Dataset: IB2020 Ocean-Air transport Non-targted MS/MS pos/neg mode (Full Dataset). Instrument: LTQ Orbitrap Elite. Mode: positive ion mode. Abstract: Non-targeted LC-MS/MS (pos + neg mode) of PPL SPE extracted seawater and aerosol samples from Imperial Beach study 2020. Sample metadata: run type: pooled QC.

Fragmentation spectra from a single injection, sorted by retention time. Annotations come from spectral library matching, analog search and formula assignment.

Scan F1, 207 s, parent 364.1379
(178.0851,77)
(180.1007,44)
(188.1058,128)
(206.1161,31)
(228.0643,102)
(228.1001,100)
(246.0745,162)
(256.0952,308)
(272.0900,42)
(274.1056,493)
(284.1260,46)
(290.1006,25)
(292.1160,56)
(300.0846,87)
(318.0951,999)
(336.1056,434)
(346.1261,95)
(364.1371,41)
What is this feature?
Ion C18H22NO7+, likely [M+H]+ of C18H21NO7; structure open. Confidence 0.93.
Peaks:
  178.0851 C10H12NO2+
  180.1007 C10H14NO2+
  188.1058 C12H14NO+
  228.0643 C13H10NO3+
  228.1001 C14H14NO2+
  246.0745 C13H12NO4+
  256.0952 C15H14NO3+
  272.0900 C15H14NO4+
  274.1056 C15H16NO4+
  284.1260 C17H18NO3+
  292.1160 C15H18NO5+
  300.0846 C16H14NO5+
  318.0951 C16H16NO6+
  336.1056 C16H18NO7+
  346.1261 C18H20NO6+
  364.1371 precursor

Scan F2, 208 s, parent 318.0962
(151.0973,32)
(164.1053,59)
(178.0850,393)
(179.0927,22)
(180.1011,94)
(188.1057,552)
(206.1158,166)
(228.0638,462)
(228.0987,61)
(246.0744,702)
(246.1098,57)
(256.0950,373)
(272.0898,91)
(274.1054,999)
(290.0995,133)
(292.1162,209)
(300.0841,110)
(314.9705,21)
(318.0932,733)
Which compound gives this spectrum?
Ion formula C16H16NO6+; adduct and structure open. Confidence 0.98.
Peaks:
  178.0850 C10H12NO2+
  188.1057 C12H14NO+
  228.0638 C13H10NO3+
  246.0744 C13H12NO4+
  246.1098 C14H16NO3+
  256.0950 C15H14NO3+
  272.0898 C15H14NO4+
  274.1054 C15H16NO4+
  290.0995 C15H16NO5+
  300.0841 C16H14NO5+
  318.0932 precursor

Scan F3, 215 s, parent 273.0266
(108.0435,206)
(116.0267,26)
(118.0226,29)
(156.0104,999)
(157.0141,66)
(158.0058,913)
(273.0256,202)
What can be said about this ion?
No annotation.

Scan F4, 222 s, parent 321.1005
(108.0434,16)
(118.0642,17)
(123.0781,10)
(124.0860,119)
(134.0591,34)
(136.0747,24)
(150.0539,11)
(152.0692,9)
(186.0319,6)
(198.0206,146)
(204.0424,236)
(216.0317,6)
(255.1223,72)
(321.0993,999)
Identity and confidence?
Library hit: N4-Acetylsulfamethazine; C14H16N4O3S; [M+H]+; CC(O)=Nc1ccc(S(=O)(=O)Nc2nc(C)cc(C)n2)cc1. Belongs to Benzenoids / Benzene and substituted derivatives.
Peaks:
  118.0642 C8H8N+
  124.0860 C6H10N3+
  134.0591 C8H8NO+
  136.0747 C8H10NO+
  150.0539 C8H8NO2+
  186.0319 C6H8N3O2S+
  198.0206 C8H8NO3S+
  204.0424 C6H10N3O3S+
  255.1223 C14H15N4O+
  321.0993 precursor

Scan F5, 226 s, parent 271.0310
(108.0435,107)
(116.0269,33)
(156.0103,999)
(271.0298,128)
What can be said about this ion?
C9H10N4O2S2, seen as [M+H]+; assigned to sulfamethizole, Cc1nnc(NS(=O)(=O)c2ccc(N)cc2)s1. Class: Benzene and substituted derivatives. Confidence 0.93.
Peaks:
  108.0435 C6H6NO+
  156.0103 C6H6NO2S+
  271.0298 precursor
Chance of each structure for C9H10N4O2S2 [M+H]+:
  sulfamethizole, Cc1nnc(NS(=O)(=O)c2ccc(N)cc2)s1, p=93%
  not listed, p=7%

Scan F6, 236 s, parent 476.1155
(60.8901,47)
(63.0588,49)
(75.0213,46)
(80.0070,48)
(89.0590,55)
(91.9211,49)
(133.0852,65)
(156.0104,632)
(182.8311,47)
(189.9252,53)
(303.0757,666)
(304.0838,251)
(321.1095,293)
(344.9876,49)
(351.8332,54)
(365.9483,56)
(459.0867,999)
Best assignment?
Ion C19H22N7O4S2+, likely [M+H]+ of C19H21N7O4S2; structure open. Class: Benzene and substituted derivatives. Confidence 0.91.
Peaks:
  156.0104 C6H6NO2S+
  189.9252 C4NO4S2+
  459.0867 C19H19N6O4S2+
Chance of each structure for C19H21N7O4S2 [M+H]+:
  Cc1cc(C)nc(NS(=O)(=O)c2ccc(NC(N)=NS(=O)(=O)c3ccc(N)cc3)cc2)n1 (in silico), p=20%
  not listed, p=80%

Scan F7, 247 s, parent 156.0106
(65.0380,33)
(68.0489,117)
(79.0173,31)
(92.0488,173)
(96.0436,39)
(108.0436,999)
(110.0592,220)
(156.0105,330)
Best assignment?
C6H7NO3S, seen as [M+H-H2O]+; assigned to Sulfanilic acid, Nc1ccc(S(=O)(=O)O)cc1. Class: Benzene and substituted derivatives. Confidence 0.98.
Peaks:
  68.0489 C4H6N+
  92.0488 C6H6N+
  108.0436 C6H6NO+
  156.0105 precursor
Chance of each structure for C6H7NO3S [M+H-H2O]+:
  Sulfanilic acid, Nc1ccc(S(=O)(=O)O)cc1, p=98%
  not listed, p=2%

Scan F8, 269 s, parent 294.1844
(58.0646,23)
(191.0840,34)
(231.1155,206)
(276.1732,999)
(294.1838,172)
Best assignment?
Ion C20H24NO+, likely [M+H]+ of C20H23NO; structure open. Class: Dibenzocycloheptenes. Confidence 1.00.
Peaks:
  231.1155 C18H15+
  276.1732 C20H22N+
  294.1838 precursor
Chance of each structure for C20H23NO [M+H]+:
  E-10-Hydroxyamitriptyline, CN(C)CCC=C1c2ccccc2CC(O)c2ccccc21, p=49%
  CN(C)CCCC1(O)c2ccccc2C=Cc2ccccc21, p=15%
  CN(C)CCCC1(O)C=c2ccccc2=Cc2ccccc21, p=10%
  not listed, p=26%

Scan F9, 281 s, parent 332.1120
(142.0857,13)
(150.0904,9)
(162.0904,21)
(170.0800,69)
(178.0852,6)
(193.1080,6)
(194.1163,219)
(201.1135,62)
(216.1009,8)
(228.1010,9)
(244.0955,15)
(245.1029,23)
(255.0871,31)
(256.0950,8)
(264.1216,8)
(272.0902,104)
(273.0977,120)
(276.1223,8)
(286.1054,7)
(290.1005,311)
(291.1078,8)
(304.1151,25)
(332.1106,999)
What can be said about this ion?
Best ion formula, uncertain: C17H18NO6+. Confidence 0.88.
Peaks:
  142.0857 C7H12NO2+
  162.0904 C10H12NO+
  170.0800 C8H12NO3+
  201.1135 C13H15NO+•
  244.0955 C14H14NO3+
  272.0902 C15H14NO4+
  273.0977 C15H15NO4+•
  290.1005 C15H16NO5+
  304.1151 C16H18NO5+
  332.1106 precursor

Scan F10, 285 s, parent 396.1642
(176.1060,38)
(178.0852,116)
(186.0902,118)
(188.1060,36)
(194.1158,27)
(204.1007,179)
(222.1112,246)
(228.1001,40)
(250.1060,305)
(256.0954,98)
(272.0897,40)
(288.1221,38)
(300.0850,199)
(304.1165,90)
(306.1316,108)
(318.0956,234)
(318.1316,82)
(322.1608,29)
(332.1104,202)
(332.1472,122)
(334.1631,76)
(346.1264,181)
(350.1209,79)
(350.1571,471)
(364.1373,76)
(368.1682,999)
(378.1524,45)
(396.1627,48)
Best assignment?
Ion C19H26NO8+, likely [M+H]+ of C19H25NO8; structure open. Confidence 0.88.
Peaks:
  178.0852 C10H12NO2+
  186.0902 C12H12NO+
  204.1007 C12H14NO2+
  222.1112 C12H16NO3+
  228.1001 C14H14NO2+
  250.1060 C13H16NO4+
  300.0850 C16H14NO5+
  304.1165 C16H18NO5+
  306.1316 C16H20NO5+
  318.0956 C16H16NO6+
  318.1316 C17H20NO5+
  332.1104 C17H18NO6+
  332.1472 C18H22NO5+
  334.1631 C18H24NO5+
  346.1264 C18H20NO6+
  350.1209 C17H20NO7+
  350.1571 C18H24NO6+
  364.1373 C18H22NO7+
  368.1682 C18H26NO7+
  378.1524 C19H24NO7+
  396.1627 precursor

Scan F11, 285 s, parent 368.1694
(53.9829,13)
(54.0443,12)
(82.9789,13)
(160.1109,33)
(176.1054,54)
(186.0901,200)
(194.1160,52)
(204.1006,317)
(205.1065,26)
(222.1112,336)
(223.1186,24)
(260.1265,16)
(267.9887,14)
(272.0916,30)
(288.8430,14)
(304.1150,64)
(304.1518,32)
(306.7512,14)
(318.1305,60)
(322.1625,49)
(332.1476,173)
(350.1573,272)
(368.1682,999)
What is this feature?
Ion formula C18H26NO7+; adduct and structure open. Confidence 1.00.
Peaks:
  160.1109 C11H14N+
  176.1054 C11H14NO+
  186.0901 C12H12NO+
  194.1160 C11H16NO2+
  204.1006 C12H14NO2+
  222.1112 C12H16NO3+
  260.1265 C15H18NO3+
  304.1150 C16H18NO5+
  304.1518 C17H22NO4+
  318.1305 C17H20NO5+
  322.1625 C17H24NO5+
  332.1476 C18H22NO5+
  350.1573 C18H24NO6+
  368.1682 precursor

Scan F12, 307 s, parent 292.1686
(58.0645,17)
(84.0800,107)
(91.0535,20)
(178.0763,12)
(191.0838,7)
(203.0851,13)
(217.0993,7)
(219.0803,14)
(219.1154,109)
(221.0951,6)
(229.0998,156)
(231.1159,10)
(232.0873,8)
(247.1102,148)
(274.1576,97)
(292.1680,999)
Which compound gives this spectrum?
Ion C20H22NO+, likely [M+H]+ of C20H21NO; structure open. Class: Dibenzocycloheptenes. Confidence 0.92.
Peaks:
  58.0645 C3H8N+
  84.0800 C5H10N+
  91.0535 C7H7+
  191.0838 C15H11+
  203.0851 C16H11+
  217.0993 C17H13+
  219.1154 C17H15+
  229.0998 C18H13+
  231.1159 C18H15+
  247.1102 C18H15O+
  274.1576 C20H20N+
  292.1680 precursor
Chance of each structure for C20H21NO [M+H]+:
  CN(C)CCC=C1c2ccccc2C2OC2c2ccccc21, p=24%
  CN(C)CCC=C1c2ccccc2CC(=O)c2ccccc21 (in silico), p=14%
  not listed, p=62%

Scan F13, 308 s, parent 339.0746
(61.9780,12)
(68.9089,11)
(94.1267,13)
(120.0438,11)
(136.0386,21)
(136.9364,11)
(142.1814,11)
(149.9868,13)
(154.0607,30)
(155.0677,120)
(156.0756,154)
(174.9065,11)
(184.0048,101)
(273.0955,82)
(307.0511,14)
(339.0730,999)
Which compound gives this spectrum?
Ion C13H15N4O5S+, likely [M+H]+ of C13H14N4O5S; structure open. Class: Benzene and substituted derivatives. Confidence 0.95.
Peaks:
  120.0438 C7H6NO+
  136.0386 C7H6NO2+
  154.0607 C6H8N3O2+
  155.0677 C6H9N3O2+•
  156.0756 C6H10N3O2+
  184.0048 C7H6NO3S+
  273.0955 C13H13N4O3+
  339.0730 precursor
Chance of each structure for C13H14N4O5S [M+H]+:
  COc1cc(NS(=O)(=O)c2ccc(NC=O)cc2)nc(OC)n1, p=49%
  COc1cc(OC)nc(NS(=O)(=O)c2ccc(NC=O)cc2)n1 (in silico), p=6%
  not listed, p=45%

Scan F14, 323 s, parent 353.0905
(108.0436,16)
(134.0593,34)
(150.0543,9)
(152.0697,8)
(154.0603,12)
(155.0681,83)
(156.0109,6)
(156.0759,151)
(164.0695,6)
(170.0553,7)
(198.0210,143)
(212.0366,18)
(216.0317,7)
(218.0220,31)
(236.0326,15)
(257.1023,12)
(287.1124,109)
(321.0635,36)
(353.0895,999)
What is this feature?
[M+H]+ of N4-Acetylsulfadimethoxine (C14H16N4O5S); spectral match. COc1cc(OC)nc(NS(=O)(=O)c2ccc(NC(C)=O)cc2)n1. Class: Benzenoids > Benzene and substituted derivatives.
Peaks:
  108.0436 C6H6NO+
  134.0593 C8H8NO+
  150.0543 C8H8NO2+
  154.0603 C6H8N3O2+
  155.0681 C6H9N3O2+•
  156.0759 C6H10N3O2+
  164.0695 C9H10NO2+
  198.0210 C8H8NO3S+
  212.0366 C9H10NO3S+
  218.0220 C6H8N3O4S+
  257.1023 C13H13N4O2+
  287.1124 C14H15N4O3+
  321.0635 C13H13N4O4S+
  353.0895 precursor

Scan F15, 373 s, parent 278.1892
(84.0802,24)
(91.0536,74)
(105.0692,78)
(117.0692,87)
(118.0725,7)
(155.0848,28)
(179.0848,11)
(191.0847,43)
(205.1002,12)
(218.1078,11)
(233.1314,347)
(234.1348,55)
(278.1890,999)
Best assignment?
Amitriptyline, C20H23N, [M+H]+, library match (level 2). SMILES C(C=C1c2ccccc2CCc2ccccc21)CN(C)C. (Dibenzocycloheptenes).
Peaks:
  84.0802 C5H10N+
  91.0536 C7H7+ benzyl/tropylium
  105.0692 C8H9+
  117.0692 C9H9+
  155.0848 C12H11+
  179.0848 C14H11+
  191.0847 C15H11+
  205.1002 C16H13+
  233.1314 C18H17+
  278.1890 precursor

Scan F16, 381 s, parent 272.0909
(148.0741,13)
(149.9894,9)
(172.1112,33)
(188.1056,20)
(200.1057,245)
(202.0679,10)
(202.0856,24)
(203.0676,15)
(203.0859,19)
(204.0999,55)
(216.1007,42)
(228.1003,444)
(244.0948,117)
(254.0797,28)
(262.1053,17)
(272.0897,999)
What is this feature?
Ion formula C15H14NO4+; adduct and structure open. Confidence 0.99.
Peaks:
  172.1112 C12H14N+
  188.1056 C12H14NO+
  200.1057 C13H14NO+
  202.0856 C12H12NO2+
  216.1007 C13H14NO2+
  228.1003 C14H14NO2+
  244.0948 C14H14NO3+
  254.0797 C15H12NO3+
  272.0897 precursor

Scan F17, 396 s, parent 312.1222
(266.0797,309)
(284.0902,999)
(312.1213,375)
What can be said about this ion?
Ion C18H18NO4+, likely [M+H]+ of C18H17NO4; structure open. Confidence 0.98.
Peaks:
  266.0797 C16H12NO3+
  284.0902 C16H14NO4+
  312.1213 precursor
Chance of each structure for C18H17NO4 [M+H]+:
  CCOC(=O)c1cc2c(n(-c3ccccc3)c1=O)CCCC2=O, p=7%
  CCOC(=O)c1cc2c(=O)c3c(C)cc(C)cc3oc2nc1C, p=6%
  not listed, p=87%

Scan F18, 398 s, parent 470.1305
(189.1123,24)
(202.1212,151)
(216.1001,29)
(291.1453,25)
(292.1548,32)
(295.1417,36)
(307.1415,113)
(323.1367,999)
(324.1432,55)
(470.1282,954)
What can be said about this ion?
Unknown.

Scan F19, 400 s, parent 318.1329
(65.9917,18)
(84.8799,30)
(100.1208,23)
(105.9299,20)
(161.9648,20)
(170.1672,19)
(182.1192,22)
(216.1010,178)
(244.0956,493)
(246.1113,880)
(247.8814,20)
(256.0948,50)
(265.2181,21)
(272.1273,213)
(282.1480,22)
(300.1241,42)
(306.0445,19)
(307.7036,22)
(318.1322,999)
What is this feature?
Ion C17H20NO5+, likely [M+H]+ of C17H19NO5; structure open. Confidence 0.90.
Peaks:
  216.1010 C13H14NO2+
  244.0956 C14H14NO3+
  246.1113 C14H16NO3+
  256.0948 C15H14NO3+
  318.1322 precursor

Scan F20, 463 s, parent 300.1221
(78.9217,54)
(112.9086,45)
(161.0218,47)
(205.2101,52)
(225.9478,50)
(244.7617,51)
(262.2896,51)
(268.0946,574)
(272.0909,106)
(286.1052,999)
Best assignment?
Ion C17H18NO4+, likely [M+H]+ of C17H17NO4; structure open. Confidence 0.88.
Peaks:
  161.0218 C9H5O3+
  268.0946 C16H14NO3+
  272.0909 C15H14NO4+
  286.1052 C16H16NO4+

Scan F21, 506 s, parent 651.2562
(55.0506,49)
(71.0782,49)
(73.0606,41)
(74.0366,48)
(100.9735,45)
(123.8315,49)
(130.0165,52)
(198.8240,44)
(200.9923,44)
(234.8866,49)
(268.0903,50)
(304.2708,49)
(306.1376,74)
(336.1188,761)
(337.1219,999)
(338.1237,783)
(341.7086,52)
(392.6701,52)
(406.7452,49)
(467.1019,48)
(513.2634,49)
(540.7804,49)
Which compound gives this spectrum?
Unknown.

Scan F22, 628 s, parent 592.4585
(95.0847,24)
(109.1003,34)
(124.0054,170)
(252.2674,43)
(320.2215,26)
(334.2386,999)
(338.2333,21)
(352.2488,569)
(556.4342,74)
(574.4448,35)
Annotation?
Ion C32H66NO6S+, likely [M+H]+ of C32H65NO6S; structure open. Class: Fatty Acyls. Confidence 0.96.
Peaks:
  124.0054 C2H6NO3S+
  252.2674 C17H34N+
  334.2386 C17H36NO3S+
  352.2488 C17H38NO4S+
  556.4342 C32H62NO4S+
Chance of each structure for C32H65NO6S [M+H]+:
  CC(C)CCCCCCCCCCCC(O)C(CS(=O)(=O)O)NC(=O)C(O)CCCCCCCCCCC(C)C, p=23%
  CCCCCCCCCCCCCCC(O)C(CS(=O)(=O)O)NC(=O)C(O)CCCCCCCCCCCCC, p=3%
  not listed, p=74%

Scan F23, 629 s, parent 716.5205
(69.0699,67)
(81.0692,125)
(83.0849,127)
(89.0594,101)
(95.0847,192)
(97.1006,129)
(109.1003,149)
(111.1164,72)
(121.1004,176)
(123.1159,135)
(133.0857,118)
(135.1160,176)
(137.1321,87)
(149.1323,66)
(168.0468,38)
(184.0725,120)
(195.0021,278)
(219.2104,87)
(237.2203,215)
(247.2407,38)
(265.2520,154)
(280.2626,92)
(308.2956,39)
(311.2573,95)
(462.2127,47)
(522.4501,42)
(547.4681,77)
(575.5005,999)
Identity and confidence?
Ion formula C39H75NO8P+; adduct and structure open. Class: Glycerophospholipids. Confidence 0.99.
Peaks:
  69.0699 C5H9+
  81.0692 C6H9+
  83.0849 C6H11+
  95.0847 C7H11+
  97.1006 C7H13+
  109.1003 C8H13+
  111.1164 C8H15+
  121.1004 C9H13+
  123.1159 C9H15+
  135.1160 C10H15+
  137.1321 C10H17+
  149.1323 C11H17+
  184.0725 C5H15NO4P+
  237.2203 C16H29O+
  280.2626 C18H34NO+
  547.4681 C35H63O4+
  575.5005 C37H67O4+

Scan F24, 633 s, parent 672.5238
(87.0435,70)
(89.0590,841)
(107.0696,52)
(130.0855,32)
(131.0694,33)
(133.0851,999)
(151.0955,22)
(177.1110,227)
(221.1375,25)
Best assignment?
Ion C34H74NO11+, likely [M+NH4]+ of C34H70O11; structure open. Class: Organooxygen compounds. Confidence 0.90.
Peaks:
  87.0435 C4H7O2+
  89.0590 C4H9O2+
  107.0696 C4H11O3+
  133.0851 C6H13O3+
  177.1110 C8H17O4+
Chance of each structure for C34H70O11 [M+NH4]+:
  CCCCCCCCCCCCCCOCCOCCOCCOCCOCCOCCOCCOCCOCCOCCO, p=28%
  CCCCCCCCCCCCC(C)OCCOCCOCCOCCOCCOCCOCCOCCOCCOCCO (in silico), p=5%
  not listed, p=67%
